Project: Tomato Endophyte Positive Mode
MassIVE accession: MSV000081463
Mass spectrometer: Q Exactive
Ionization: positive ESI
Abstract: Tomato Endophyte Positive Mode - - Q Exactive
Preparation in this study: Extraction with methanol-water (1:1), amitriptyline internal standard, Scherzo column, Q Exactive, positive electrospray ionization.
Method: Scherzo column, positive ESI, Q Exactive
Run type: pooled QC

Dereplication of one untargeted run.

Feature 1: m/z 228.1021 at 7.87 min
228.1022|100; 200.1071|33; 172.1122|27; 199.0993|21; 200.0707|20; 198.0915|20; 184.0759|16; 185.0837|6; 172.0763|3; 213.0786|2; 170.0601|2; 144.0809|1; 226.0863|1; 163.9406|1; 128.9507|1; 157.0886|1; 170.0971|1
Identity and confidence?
Assigned ions: 200.1071 C13H14NO+, 200.0707 C12H10NO2+, 172.1122 C12H14N+. The ion is best explained as C14H14NO2+.

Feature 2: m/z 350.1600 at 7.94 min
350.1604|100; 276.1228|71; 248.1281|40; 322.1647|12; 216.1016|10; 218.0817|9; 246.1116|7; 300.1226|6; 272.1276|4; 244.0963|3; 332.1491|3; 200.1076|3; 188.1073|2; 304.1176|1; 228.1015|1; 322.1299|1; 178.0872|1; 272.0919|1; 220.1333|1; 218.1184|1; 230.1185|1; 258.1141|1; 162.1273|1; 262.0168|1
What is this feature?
Assigned ions: 322.1647 C17H24NO5+, 276.1228 C15H18NO4+, 248.1281 C14H18NO3+, 246.1116 C14H16NO3+, 218.0817 C12H12NO3+, 216.1016 C13H14NO2+. Ion formula C18H24NO6+; adduct and structure open.

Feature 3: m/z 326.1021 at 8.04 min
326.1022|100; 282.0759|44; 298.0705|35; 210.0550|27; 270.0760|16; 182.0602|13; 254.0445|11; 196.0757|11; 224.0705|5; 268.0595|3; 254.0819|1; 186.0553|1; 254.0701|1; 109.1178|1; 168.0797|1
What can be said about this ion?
Ion formula C18H16NO5+; adduct and structure open.

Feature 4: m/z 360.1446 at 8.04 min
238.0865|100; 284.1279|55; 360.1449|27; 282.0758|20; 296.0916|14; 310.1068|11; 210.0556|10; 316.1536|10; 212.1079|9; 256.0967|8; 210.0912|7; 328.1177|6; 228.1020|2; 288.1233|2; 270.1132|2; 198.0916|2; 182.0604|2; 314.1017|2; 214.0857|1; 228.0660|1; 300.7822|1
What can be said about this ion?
Fragment formulas: 296.0916 C17H14NO4+, 284.1279 C17H18NO3+, 282.0758 C16H12NO4+, 238.0865 C15H12NO2+. Ion C19H22NO6+, likely [M+H]+ of C19H21NO6; structure open.

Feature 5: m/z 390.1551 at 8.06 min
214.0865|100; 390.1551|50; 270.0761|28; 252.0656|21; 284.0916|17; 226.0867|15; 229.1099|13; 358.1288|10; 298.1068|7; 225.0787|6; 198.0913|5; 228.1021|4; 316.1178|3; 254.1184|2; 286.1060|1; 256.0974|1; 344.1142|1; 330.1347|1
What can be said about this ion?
Ion formula C20H24NO7+; adduct and structure open.
